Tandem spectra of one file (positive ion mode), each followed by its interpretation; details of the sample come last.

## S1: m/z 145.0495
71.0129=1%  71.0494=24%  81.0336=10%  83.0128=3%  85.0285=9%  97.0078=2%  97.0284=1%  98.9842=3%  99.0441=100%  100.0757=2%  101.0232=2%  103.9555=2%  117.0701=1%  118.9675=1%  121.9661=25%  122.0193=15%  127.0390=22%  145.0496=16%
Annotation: Ion formula C6H9O4+; adduct and structure open. Observed at 7.2 min.
Peak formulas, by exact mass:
- m/z 145.0496 C6H9O4+ (precursor)
- m/z 127.0390 C6H7O3+ (H2O lost)
- m/z 99.0441 C5H7O2+ (CH2O2 lost)
- m/z 85.0285 C4H5O2+ (C2H4O2 lost)
- m/z 81.0336 C5H5O+ (CH2O2 + H2O lost)
- m/z 71.0494 C4H7O+ (C2H2O3 lost)

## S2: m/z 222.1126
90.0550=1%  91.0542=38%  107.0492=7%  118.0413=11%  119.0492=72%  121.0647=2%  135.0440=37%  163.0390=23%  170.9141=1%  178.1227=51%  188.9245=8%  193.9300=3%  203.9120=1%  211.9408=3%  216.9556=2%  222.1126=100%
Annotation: Ion formula C12H16NO3+; adduct and structure open. Observed at 7.2 min.
Peak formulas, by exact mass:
- m/z 222.1126 C12H16NO3+ (precursor)
- m/z 178.1227 C11H16NO+ (CO2 lost)
- m/z 163.0390 C9H7O3+ (C3H9N lost)
- m/z 135.0440 C8H7O2+ (C4H9NO lost)
- m/z 119.0492 C8H7O+
- m/z 118.0413 C8H6O+•
- m/z 107.0492 C7H7O+
- m/z 91.0542 C7H7+

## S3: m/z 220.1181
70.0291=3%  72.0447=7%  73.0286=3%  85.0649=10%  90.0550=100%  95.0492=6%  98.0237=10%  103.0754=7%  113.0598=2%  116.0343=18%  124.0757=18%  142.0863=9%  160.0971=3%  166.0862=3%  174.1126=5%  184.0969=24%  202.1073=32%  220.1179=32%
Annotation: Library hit: pantothenic acid; C9H17NO5; [M+H]+; CC(C)(CO)C(O)C(=O)NCCC(=O)O. Regioisomers cannot be ruled out by MS2. Belongs to Organic oxygen compounds > Organooxygen compounds. Observed at 7.3 min.
Peak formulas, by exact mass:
- m/z 220.1179 C9H18NO5+ (precursor)
- m/z 202.1073 C9H16NO4+ (H2O lost)
- m/z 184.0969 C9H14NO3+ (2 H2O lost)
- m/z 174.1126 C8H16NO3+ (CH2O2 lost)
- m/z 166.0862 C9H12NO2+ (3 H2O lost)
- m/z 160.0971 C7H14NO3+ (C2H4O2 lost)
- m/z 142.0863 C7H12NO2+ (C2H6O3 lost)
- m/z 124.0757 C7H10NO+ (C2H8O4 lost)
- m/z 116.0343 C4H6NO3+
- m/z 113.0598 C6H9O2+
- m/z 103.0754 C5H11O2+
- m/z 98.0237 C4H4NO2+
- m/z 95.0492 C6H7O+
- m/z 90.0550 C3H8NO2+
- m/z 85.0649 C5H9O+
- m/z 73.0286 C3H5O2+
- m/z 72.0447 C3H6NO+
- m/z 70.0291 C3H4NO+

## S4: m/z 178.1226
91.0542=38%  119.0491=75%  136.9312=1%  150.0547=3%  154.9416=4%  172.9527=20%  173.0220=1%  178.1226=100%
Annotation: Ion formula C11H16NO+; adduct and structure open. Observed at 7.3 min.
Peak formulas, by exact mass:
- m/z 178.1226 C11H16NO+ (precursor)
- m/z 119.0491 C8H7O+ (C3H9N lost)
- m/z 91.0542 C7H7+ (C4H9NO lost)

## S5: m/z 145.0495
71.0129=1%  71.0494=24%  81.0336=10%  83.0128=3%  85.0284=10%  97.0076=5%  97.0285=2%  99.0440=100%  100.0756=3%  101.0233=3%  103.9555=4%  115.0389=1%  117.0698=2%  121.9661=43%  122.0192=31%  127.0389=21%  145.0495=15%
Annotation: Ion formula C6H9O4+; adduct and structure open. Observed at 7.4 min.
Peak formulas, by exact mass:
- m/z 145.0495 C6H9O4+ (precursor)
- m/z 127.0389 C6H7O3+ (H2O lost)
- m/z 99.0440 C5H7O2+ (CH2O2 lost)
- m/z 85.0284 C4H5O2+ (C2H4O2 lost)
- m/z 81.0336 C5H5O+ (CH2O2 + H2O lost)
- m/z 71.0494 C4H7O+ (C2H2O3 lost)

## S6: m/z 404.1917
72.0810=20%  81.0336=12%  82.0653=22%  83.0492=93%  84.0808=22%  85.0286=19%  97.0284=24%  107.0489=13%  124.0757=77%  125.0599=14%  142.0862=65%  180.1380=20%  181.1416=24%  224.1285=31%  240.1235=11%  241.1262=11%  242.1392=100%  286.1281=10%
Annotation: Formula only (level 4): ion C18H30NO9+; adduct uncertain. Observed at 7.4 min.
Peak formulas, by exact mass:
- m/z 286.1281 C13H20NO6+
- m/z 242.1392 C12H20NO4+
- m/z 240.1235 C12H18NO4+
- m/z 224.1285 C12H18NO3+
- m/z 180.1380 C11H18NO+
- m/z 142.0862 C7H12NO2+
- m/z 125.0599 C7H9O2+
- m/z 124.0757 C7H10NO+
- m/z 107.0489 C7H7O+
- m/z 97.0284 C5H5O2+
- m/z 85.0286 C4H5O2+
- m/z 84.0808 C5H10N+
- m/z 83.0492 C5H7O+
- m/z 82.0653 C5H8N+
- m/z 81.0336 C5H5O+
- m/z 72.0810 C4H10N+

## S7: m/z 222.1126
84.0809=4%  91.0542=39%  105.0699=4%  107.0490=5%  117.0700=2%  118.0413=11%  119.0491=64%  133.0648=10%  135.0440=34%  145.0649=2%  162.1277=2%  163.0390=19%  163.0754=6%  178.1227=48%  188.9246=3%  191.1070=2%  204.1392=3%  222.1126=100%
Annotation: Ion formula C12H16NO3+; adduct and structure open. Observed at 7.4 min.
Peak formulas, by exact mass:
- m/z 222.1126 C12H16NO3+ (precursor)
- m/z 178.1227 C11H16NO+ (CO2 lost)
- m/z 163.0754 C10H11O2+ (C2H5NO lost)
- m/z 163.0390 C9H7O3+ (C3H9N lost)
- m/z 135.0440 C8H7O2+ (C4H9NO lost)
- m/z 133.0648 C9H9O+ (C3H7NO2 lost)
- m/z 119.0491 C8H7O+
- m/z 118.0413 C8H6O+•
- m/z 107.0490 C7H7O+
- m/z 105.0699 C8H9+
- m/z 91.0542 C7H7+
- m/z 84.0809 C5H10N+

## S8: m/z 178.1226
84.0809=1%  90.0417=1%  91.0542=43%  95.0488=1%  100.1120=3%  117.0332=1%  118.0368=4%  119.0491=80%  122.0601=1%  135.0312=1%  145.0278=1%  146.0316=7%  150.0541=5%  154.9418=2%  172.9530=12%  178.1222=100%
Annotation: Ion formula C11H16NO+; adduct and structure open. Observed at 7.5 min.
Peak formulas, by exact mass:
- m/z 178.1222 C11H16NO+ (precursor)
- m/z 119.0491 C8H7O+ (C3H9N lost)
- m/z 91.0542 C7H7+ (C4H9NO lost)

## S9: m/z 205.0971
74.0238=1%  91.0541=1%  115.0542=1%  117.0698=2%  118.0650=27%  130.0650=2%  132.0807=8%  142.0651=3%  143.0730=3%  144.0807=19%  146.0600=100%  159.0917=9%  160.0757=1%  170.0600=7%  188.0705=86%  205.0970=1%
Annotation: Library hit: Tryptophan; C11H12N2O2; [M+H]+; NC(Cc1c[nH]c2ccccc12)C(=O)O. Could also be O=C(O)CNCc1c[nH]c2ccccc12. (Indoles and derivatives). Observed at 7.5 min.
Peak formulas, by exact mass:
- m/z 205.0970 C11H13N2O2+ (precursor)
- m/z 188.0705 C11H10NO2+ (NH3 lost)
- m/z 170.0600 C11H8NO+ (H2O + NH3 lost)
- m/z 160.0757 C10H10NO+ (CH3NO lost)
- m/z 159.0917 C10H11N2+ (CH2O2 lost)
- m/z 146.0600 C9H8NO+ (C2H5NO lost)
- m/z 144.0807 C10H10N+ (CH3NO2 lost)
- m/z 142.0651 C10H8N+ (CH5NO2 lost)
- m/z 132.0807 C9H10N+ (C2H3NO2 lost)
- m/z 130.0650 C9H8N+ (C2H5NO2 lost)
- m/z 118.0650 C8H8N+ (C3H5NO2 lost)
- m/z 117.0698 C9H9+ (C2H4N2O2 lost)
- m/z 115.0542 C9H7+ (C2H6N2O2 lost)
- m/z 91.0541 C7H7+
- m/z 74.0238 C2H4NO2+

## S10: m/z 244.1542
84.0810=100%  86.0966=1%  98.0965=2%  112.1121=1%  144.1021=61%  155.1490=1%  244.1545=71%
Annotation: Ion formula C12H22NO4+; adduct and structure open. Observed at 7.6 min.
Peak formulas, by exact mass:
- m/z 244.1545 C12H22NO4+ (precursor)
- m/z 144.1021 C7H14NO2+
- m/z 84.0810 C5H10N+

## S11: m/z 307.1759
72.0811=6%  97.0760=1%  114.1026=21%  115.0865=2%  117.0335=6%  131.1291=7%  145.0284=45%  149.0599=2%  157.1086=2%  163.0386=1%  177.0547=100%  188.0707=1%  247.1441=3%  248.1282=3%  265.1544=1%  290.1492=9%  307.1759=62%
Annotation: Putatively Feruloyl agmatine (C15H22N4O3, [M+H]+): COc1cc(C=CC(=O)NCCCCN=C(N)N)ccc1O Stereochemistry is not determined. Belongs to Phenylpropanoids and polyketides > Cinnamic acids and derivatives. Observed at 7.7 min.
Peak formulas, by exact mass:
- m/z 307.1759 C15H23N4O3+ (precursor)
- m/z 177.0547 C10H9O3+ feruloyl acylium
- m/z 145.0284 C9H5O2+
- m/z 131.1291 C5H15N4+
- m/z 114.1026 C5H12N3+
- m/z 72.0811 C4H10N+

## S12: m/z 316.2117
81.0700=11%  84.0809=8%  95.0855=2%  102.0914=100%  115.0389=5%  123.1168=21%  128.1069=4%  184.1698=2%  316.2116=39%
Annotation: Ion C16H30NO5+, likely [M+H]+ of C16H29NO5; structure open. Class: Fatty Acyls. Observed at 7.7 min.
Peak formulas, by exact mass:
- m/z 316.2116 C16H30NO5+ (precursor)
- m/z 128.1069 C7H14NO+
- m/z 123.1168 C9H15+
- m/z 115.0389 C5H7O3+
- m/z 102.0914 C5H12NO+
- m/z 84.0809 C5H10N+
- m/z 81.0700 C6H9+
Ranked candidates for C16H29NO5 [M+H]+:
- COC(=O)CCC(=O)OCCN1C(C)(C)CC(O)CC1(C)C, p=0.11
- CC1(C)CC(OC(=O)CCCC(=O)O)CC(C)(C)N1CCO (in silico), p=0.03
- COC(=O)CCC(=O)OC1CC(C)(C)N(CCO)C(C)(C)C1 (in silico), p=0.03
- none of these, p=0.83

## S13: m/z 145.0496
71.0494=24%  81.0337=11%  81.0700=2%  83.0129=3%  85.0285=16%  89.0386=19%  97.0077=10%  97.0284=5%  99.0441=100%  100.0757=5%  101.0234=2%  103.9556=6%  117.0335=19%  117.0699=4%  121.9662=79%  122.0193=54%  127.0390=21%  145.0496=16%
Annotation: Ion formula C6H9O4+; adduct and structure open. Observed at 7.8 min.
Peak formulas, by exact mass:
- m/z 145.0496 C6H9O4+ (precursor)
- m/z 127.0390 C6H7O3+ (H2O lost)
- m/z 99.0441 C5H7O2+ (CH2O2 lost)
- m/z 97.0284 C5H5O2+ (CH4O2 lost)
- m/z 85.0285 C4H5O2+ (C2H4O2 lost)
- m/z 81.0337 C5H5O+ (CH2O2 + H2O lost)
- m/z 71.0494 C4H7O+ (C2H2O3 lost)

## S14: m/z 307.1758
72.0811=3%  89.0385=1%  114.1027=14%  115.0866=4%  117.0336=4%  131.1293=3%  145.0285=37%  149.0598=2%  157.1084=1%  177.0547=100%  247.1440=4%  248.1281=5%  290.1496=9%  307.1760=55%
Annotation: Neutral formula C15H22N4O3 ([M+H]+); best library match Feruloyl agmatine, SMILES COc1cc(C=CC(=O)NCCCCN=C(N)N)ccc1O. Regioisomers cannot be ruled out by MS2. (Cinnamic acids and derivatives). Observed at 7.8 min.
Peak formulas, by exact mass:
- m/z 307.1760 C15H23N4O3+ (precursor)
- m/z 177.0547 C10H9O3+ feruloyl acylium
- m/z 145.0285 C9H5O2+
- m/z 131.1293 C5H15N4+
- m/z 114.1027 C5H12N3+
- m/z 72.0811 C4H10N+

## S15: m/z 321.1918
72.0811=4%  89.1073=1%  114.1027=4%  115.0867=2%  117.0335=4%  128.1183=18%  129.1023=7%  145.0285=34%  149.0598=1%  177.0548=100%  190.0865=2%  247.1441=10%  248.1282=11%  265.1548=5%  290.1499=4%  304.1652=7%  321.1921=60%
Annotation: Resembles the [M+H]+ spectrum of Feruloyl agmatine (COc1cc(C=CC(=O)NCCCCN=C(N)N)ccc1O, m/z 307.1765); the precursor differs by +CH2. Likely C16H24N4O3, observed as [M+H]+. The link is tentative. Observed at 7.9 min.
Peak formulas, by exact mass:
- m/z 321.1921 C16H25N4O3+ (precursor)
- m/z 304.1652 C16H22N3O3+ (NH3 lost)
- m/z 290.1499 C15H20N3O3+ (CH5N lost)
- m/z 248.1282 C14H18NO3+ (C2H7N3 lost)
- m/z 247.1441 C14H19N2O2+ (C2H6N2O lost)
- m/z 177.0548 C10H9O3+
- m/z 149.0598 C9H9O2+
- m/z 145.0285 C9H5O2+
- m/z 129.1023 C6H13N2O+
- m/z 128.1183 C6H14N3+
- m/z 117.0335 C8H5O+
- m/z 115.0867 C5H11N2O+
- m/z 114.1027 C5H12N3+

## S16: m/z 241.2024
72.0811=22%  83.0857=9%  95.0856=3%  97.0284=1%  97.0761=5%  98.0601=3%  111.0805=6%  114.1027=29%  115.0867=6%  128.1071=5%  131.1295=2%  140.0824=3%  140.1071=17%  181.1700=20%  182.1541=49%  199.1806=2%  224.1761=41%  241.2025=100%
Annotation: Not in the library, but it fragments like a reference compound (CCCCCCC(=O)NCCCCN=C(N)N) offset by -2.0157 = -H2. Formula C12H24N4O, [M+H]+. Most simply two fewer hydrogens (one more ring or double bond), position undetermined. Observed at 8.1 min.
Peak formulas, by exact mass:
- m/z 241.2025 C12H25N4O+ (precursor)
- m/z 224.1761 C12H22N3O+ (NH3 lost)
- m/z 199.1806 C11H23N2O+ (CH2N2 lost)
- m/z 182.1541 C11H20NO+ (CH5N3 lost)
- m/z 181.1700 C11H21N2+ (CH4N2O lost)
- m/z 140.1071 C8H14NO+
- m/z 128.1071 C7H14NO+
- m/z 115.0867 C5H11N2O+
- m/z 114.1027 C5H12N3+
- m/z 111.0805 C7H11O+
- m/z 97.0761 C5H9N2+
- m/z 95.0856 C7H11+
- m/z 83.0857 C6H11+
- m/z 72.0811 C4H10N+

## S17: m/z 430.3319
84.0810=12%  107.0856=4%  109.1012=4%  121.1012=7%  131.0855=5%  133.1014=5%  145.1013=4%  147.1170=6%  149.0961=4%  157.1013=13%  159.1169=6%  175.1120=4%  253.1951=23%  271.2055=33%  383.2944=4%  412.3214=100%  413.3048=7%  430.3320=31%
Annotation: Ion C27H44NO3+, likely [M+H]+ of C27H43NO3; structure open. Observed at 8.1 min.
Peak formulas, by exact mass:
- m/z 430.3320 C27H44NO3+ (precursor)
- m/z 413.3048 C27H41O3+ (NH3 lost)
- m/z 412.3214 C27H42NO2+ (H2O lost)
- m/z 383.2944 C26H39O2+ (CH5NO lost)
- m/z 271.2055 C19H27O+
- m/z 253.1951 C19H25+
- m/z 159.1169 C12H15+
- m/z 157.1013 C12H13+
- m/z 147.1170 C11H15+
- m/z 145.1013 C11H13+
- m/z 133.1014 C10H13+
- m/z 131.0855 C10H11+
- m/z 121.1012 C9H13+
- m/z 109.1012 C8H13+
- m/z 84.0810 C5H10N+

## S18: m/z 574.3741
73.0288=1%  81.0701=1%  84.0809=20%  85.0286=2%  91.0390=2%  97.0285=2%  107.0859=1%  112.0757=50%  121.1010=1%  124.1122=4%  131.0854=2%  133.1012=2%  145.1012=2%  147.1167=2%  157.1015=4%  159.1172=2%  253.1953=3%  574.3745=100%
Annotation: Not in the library, but it fragments like gamma-Chaconine (CC1CCC2C(C)C3C(CC4C5CC=C6CC(OC7OC(CO)C(O)C(O)C7O)CCC6(C)C5CCC43C)N2C1) offset by +13.9793 = +O -H2. Likely C33H51NO7, observed as [M+H]+. Treat the relationship as a lead only. Observed at 8.2 min.
Peak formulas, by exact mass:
- m/z 574.3745 C33H52NO7+ (precursor)
- m/z 159.1172 C12H15+
- m/z 157.1015 C12H13+
- m/z 147.1167 C11H15+
- m/z 145.1012 C11H13+
- m/z 133.1012 C10H13+
- m/z 131.0854 C10H11+
- m/z 112.0757 C6H10NO+
- m/z 107.0859 C8H11+
- m/z 97.0285 C5H5O2+
- m/z 85.0286 C4H5O2+
- m/z 84.0809 C5H10N+
- m/z 81.0701 C6H9+
- m/z 73.0288 C3H5O2+

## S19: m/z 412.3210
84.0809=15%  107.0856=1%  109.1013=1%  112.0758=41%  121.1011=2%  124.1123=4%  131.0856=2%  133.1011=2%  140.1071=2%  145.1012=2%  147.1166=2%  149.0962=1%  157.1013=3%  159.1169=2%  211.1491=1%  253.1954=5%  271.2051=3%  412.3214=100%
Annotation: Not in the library, but it fragments like Solanidine (CC1CCC2C(C)C3C(CC4C5CC=C6CC(O)CCC6(C)C5CCC43C)N2C1) offset by +13.9793 = +O -H2. So [M+H]+ of C27H41NO2. The scaffold is a hypothesis. Observed at 8.2 min.
Peak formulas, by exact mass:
- m/z 412.3214 C27H42NO2+ (precursor)
- m/z 159.1169 C12H15+
- m/z 157.1013 C12H13+
- m/z 147.1166 C11H15+
- m/z 145.1012 C11H13+
- m/z 140.1071 C8H14NO+
- m/z 133.1011 C10H13+
- m/z 131.0856 C10H11+
- m/z 121.1011 C9H13+
- m/z 112.0758 C6H10NO+
- m/z 109.1013 C8H13+
- m/z 107.0856 C8H11+
- m/z 84.0809 C5H10N+

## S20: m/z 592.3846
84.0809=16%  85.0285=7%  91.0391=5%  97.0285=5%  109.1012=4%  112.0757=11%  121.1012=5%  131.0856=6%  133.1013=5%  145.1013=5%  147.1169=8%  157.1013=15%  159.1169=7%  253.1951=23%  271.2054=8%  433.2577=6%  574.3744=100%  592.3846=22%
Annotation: Ion C33H54NO8+, likely [M+H]+ of C33H53NO8; structure open. Class: Steroids and steroid derivatives. Observed at 8.3 min.
Peak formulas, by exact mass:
- m/z 592.3846 C33H54NO8+ (precursor)
- m/z 574.3744 C33H52NO7+ (H2O lost)
- m/z 433.2577 C25H37O6+
- m/z 271.2054 C19H27O+
- m/z 253.1951 C19H25+
- m/z 159.1169 C12H15+
- m/z 157.1013 C12H13+
- m/z 147.1169 C11H15+
- m/z 145.1013 C11H13+
- m/z 133.1013 C10H13+
- m/z 131.0856 C10H11+
- m/z 121.1012 C9H13+
- m/z 112.0757 C6H10NO+
- m/z 109.1012 C8H13+
- m/z 97.0285 C5H5O2+
- m/z 91.0391 C3H7O3+
- m/z 85.0285 C4H5O2+
- m/z 84.0809 C5H10N+
Ranked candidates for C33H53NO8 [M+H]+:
- CC1CNC2(OC3CC4C5CC=C6CC(OC7OC(CO)C(O)C(O)C7O)CCC6(C)C5CCC4(C)C3C2C)C(O)C1 (in silico), p=0.15
- none of these, p=0.85

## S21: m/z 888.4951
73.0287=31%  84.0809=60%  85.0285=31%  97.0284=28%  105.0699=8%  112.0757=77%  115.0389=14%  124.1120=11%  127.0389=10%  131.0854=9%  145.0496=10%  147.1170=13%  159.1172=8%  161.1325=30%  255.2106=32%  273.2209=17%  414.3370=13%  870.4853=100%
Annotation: Ion C44H74NO17+, likely [M+H]+ of C44H73NO17; structure open. Observed at 8.3 min.
Peak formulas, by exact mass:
- m/z 870.4853 C44H72NO16+ (H2O lost)
- m/z 414.3370 C27H44NO2+
- m/z 273.2209 C19H29O+
- m/z 255.2106 C19H27+
- m/z 161.1325 C12H17+
- m/z 159.1172 C12H15+
- m/z 147.1170 C11H15+
- m/z 145.0496 C6H9O4+
- m/z 131.0854 C10H11+
- m/z 127.0389 C6H7O3+
- m/z 124.1120 C8H14N+
- m/z 115.0389 C5H7O3+
- m/z 112.0757 C6H10NO+
- m/z 105.0699 C8H9+
- m/z 97.0284 C5H5O2+
- m/z 85.0285 C4H5O2+
- m/z 84.0809 C5H10N+
- m/z 73.0287 C3H5O2+

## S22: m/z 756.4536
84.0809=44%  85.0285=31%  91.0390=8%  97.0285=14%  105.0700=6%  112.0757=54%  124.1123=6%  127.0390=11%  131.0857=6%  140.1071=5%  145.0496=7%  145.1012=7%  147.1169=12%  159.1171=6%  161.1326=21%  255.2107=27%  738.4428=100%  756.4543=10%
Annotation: Ion C39H66NO13+, likely [M+H]+ of C39H65NO13; structure open. Class: Steroids and steroid derivatives. Observed at 8.3 min.
Peak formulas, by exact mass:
- m/z 756.4543 C39H66NO13+ (precursor)
- m/z 738.4428 C39H64NO12+ (H2O lost)
- m/z 255.2107 C19H27+
- m/z 161.1326 C12H17+
- m/z 159.1171 C12H15+
- m/z 147.1169 C11H15+
- m/z 145.1012 C11H13+
- m/z 145.0496 C6H9O4+
- m/z 140.1071 C8H14NO+
- m/z 131.0857 C10H11+
- m/z 127.0390 C6H7O3+
- m/z 124.1123 C8H14N+
- m/z 112.0757 C6H10NO+
- m/z 105.0700 C8H9+
- m/z 97.0285 C5H5O2+
- m/z 91.0390 C3H7O3+
- m/z 85.0285 C4H5O2+
- m/z 84.0809 C5H10N+
Ranked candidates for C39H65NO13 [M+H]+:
- CC1CNC2(OC3CC4C5CCC6CC(OC7OC(CO)C(OC8OC(CO)C(O)C(O)C8O)C(O)C7O)CCC6(C)C5CCC4(C)C3C2C)C(O)C1 (in silico), p=0.07
- CC1CNC2(OC3CC4C5CCC6CC(OC7OC(CO)C(O)C(O)C7OC7OC(CO)C(O)C(O)C7O)CCC6(C)C5CCC4(C)C3C2C)C(O)C1 (in silico), p=0.06
- none of these, p=0.87

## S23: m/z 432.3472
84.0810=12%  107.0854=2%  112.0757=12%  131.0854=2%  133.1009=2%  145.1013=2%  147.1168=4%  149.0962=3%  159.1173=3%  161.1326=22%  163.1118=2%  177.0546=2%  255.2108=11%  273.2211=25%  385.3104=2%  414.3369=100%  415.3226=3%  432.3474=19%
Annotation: Ion C27H46NO3+, likely [M+H]+ of C27H45NO3; structure open. Class: Steroids and steroid derivatives. Observed at 8.3 min.
Peak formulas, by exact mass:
- m/z 432.3474 C27H46NO3+ (precursor)
- m/z 414.3369 C27H44NO2+ (H2O lost)
- m/z 273.2211 C19H29O+
- m/z 255.2108 C19H27+
- m/z 161.1326 C12H17+
- m/z 112.0757 C6H10NO+
- m/z 84.0810 C5H10N+
Ranked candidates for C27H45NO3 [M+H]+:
- CC1CNC2(OC3CC4C5CCC6CC(O)CCC6(C)C5CCC4(C)C3C2C)C(O)C1, p=0.10
- none of these, p=0.90

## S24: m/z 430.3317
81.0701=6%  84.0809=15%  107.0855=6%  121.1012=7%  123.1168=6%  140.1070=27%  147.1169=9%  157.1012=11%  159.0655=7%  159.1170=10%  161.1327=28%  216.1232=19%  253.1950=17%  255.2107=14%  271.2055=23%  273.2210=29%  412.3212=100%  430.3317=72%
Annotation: Ion formula C27H44NO3+; adduct and structure open. Class: Steroids and steroid derivatives. Observed at 8.3 min.
Peak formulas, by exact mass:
- m/z 430.3317 C27H44NO3+ (precursor)
- m/z 412.3212 C27H42NO2+ (H2O lost)
- m/z 273.2210 C19H29O+
- m/z 271.2055 C19H27O+
- m/z 255.2107 C19H27+
- m/z 253.1950 C19H25+
- m/z 161.1327 C12H17+
- m/z 159.1170 C12H15+
- m/z 157.1012 C12H13+
- m/z 147.1169 C11H15+
- m/z 140.1070 C8H14NO+
- m/z 123.1168 C9H15+
- m/z 121.1012 C9H13+
- m/z 107.0855 C8H11+
- m/z 84.0809 C5H10N+
- m/z 81.0701 C6H9+

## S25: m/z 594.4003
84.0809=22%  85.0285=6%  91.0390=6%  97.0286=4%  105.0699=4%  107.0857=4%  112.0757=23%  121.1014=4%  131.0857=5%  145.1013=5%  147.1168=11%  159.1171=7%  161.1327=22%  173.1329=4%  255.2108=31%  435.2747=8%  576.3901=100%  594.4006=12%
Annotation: Ion C33H56NO8+, likely [M+H]+ of C33H55NO8; structure open. Class: Steroids and steroid derivatives. Observed at 8.3 min.
Peak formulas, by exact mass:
- m/z 594.4006 C33H56NO8+ (precursor)
- m/z 576.3901 C33H54NO7+ (H2O lost)
- m/z 435.2747 C25H39O6+
- m/z 255.2108 C19H27+
- m/z 161.1327 C12H17+
- m/z 159.1171 C12H15+
- m/z 147.1168 C11H15+
- m/z 145.1013 C11H13+
- m/z 131.0857 C10H11+
- m/z 112.0757 C6H10NO+
- m/z 107.0857 C8H11+
- m/z 105.0699 C8H9+
- m/z 97.0286 C5H5O2+
- m/z 91.0390 C3H7O3+
- m/z 85.0285 C4H5O2+
- m/z 84.0809 C5H10N+
Ranked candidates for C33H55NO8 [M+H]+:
- CC1CNC2(OC3CC4C5CCC6CC(OC7OC(CO)C(O)C(O)C7O)CCC6(C)C5CCC4(C)C3C2C)C(O)C1 (in silico), p=0.12
- none of these, p=0.88

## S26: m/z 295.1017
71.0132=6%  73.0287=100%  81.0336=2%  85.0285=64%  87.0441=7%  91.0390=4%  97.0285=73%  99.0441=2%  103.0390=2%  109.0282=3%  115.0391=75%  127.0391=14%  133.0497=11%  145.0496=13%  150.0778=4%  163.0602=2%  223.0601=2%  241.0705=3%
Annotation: Ion formula C11H19O9+; adduct and structure open. Observed at 8.3 min.
Peak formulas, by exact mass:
- m/z 145.0496 C6H9O4+
- m/z 133.0497 C5H9O4+
- m/z 127.0391 C6H7O3+
- m/z 115.0391 C5H7O3+
- m/z 97.0285 C5H5O2+
- m/z 91.0390 C3H7O3+
- m/z 87.0441 C4H7O2+
- m/z 85.0285 C4H5O2+
- m/z 73.0287 C3H5O2+
- m/z 71.0132 C3H3O2+

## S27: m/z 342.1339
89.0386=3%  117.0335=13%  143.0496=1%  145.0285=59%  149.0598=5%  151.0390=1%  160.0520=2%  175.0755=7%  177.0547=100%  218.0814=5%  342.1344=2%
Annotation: Ion formula C19H20NO5+; adduct and structure open. Observed at 8.3 min.
Peak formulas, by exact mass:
- m/z 342.1344 C19H20NO5+ (precursor)
- m/z 218.0814 C12H12NO3+
- m/z 177.0547 C10H9O3+
- m/z 175.0755 C11H11O2+
- m/z 149.0598 C9H9O2+
- m/z 145.0285 C9H5O2+
- m/z 117.0335 C8H5O+

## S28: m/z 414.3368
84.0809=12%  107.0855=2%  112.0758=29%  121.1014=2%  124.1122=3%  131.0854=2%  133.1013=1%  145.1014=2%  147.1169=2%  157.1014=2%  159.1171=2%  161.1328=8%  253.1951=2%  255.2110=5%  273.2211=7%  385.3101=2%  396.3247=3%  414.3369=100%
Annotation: Ion formula C27H44NO2+; adduct and structure open. Observed at 8.4 min.
Peak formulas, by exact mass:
- m/z 414.3369 C27H44NO2+ (precursor)
- m/z 396.3247 C27H42NO+ (H2O lost)
- m/z 385.3101 C26H41O2+ (CH3N lost)
- m/z 273.2211 C19H29O+
- m/z 255.2110 C19H27+
- m/z 253.1951 C19H25+
- m/z 161.1328 C12H17+
- m/z 159.1171 C12H15+
- m/z 157.1014 C12H13+
- m/z 147.1169 C11H15+
- m/z 145.1014 C11H13+
- m/z 133.1013 C10H13+
- m/z 131.0854 C10H11+
- m/z 124.1122 C8H14N+
- m/z 121.1014 C9H13+
- m/z 112.0758 C6H10NO+
- m/z 107.0855 C8H11+
- m/z 84.0809 C5H10N+

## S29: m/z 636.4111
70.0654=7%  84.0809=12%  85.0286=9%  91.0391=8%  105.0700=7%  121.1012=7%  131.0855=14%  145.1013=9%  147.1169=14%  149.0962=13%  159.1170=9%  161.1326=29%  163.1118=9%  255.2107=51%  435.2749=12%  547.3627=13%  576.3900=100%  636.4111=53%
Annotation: Ion C35H58NO9+, likely [M+H]+ of C35H57NO9; structure open. Class: Steroids and steroid derivatives. Observed at 8.4 min.
Peak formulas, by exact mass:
- m/z 636.4111 C35H58NO9+ (precursor)
- m/z 576.3900 C33H54NO7+ (C2H4O2 lost)
- m/z 547.3627 C32H51O7+ (C3H7NO2 lost)
- m/z 435.2749 C25H39O6+
- m/z 255.2107 C19H27+
- m/z 163.1118 C11H15O+
- m/z 161.1326 C12H17+
- m/z 159.1170 C12H15+
- m/z 149.0962 C10H13O+
- m/z 147.1169 C11H15+
- m/z 145.1013 C11H13+
- m/z 131.0855 C10H11+
- m/z 121.1012 C9H13+
- m/z 105.0700 C8H9+
- m/z 91.0391 C3H7O3+
- m/z 85.0286 C4H5O2+
- m/z 84.0809 C5H10N+
- m/z 70.0654 C4H8N+
Ranked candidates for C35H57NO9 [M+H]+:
- CC(=O)OC1CC(C)CNC12OC1CC3C4CCC5CC(OC6OC(CO)C(O)C(O)C6O)CCC5(C)C4CCC3(C)C1C2C (in silico), p=0.18
- none of these, p=0.82

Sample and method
Source: Solanum lycopersicum
Acquired on: Q Exactive
Sample: extract: methanol-water (1:1); material: Roots; method: Scherzo column, positive ESI, Q Exactive
Data set: Tomato Endophyte Positive Mode
Keywords: Tomato, Endophyte
Accession: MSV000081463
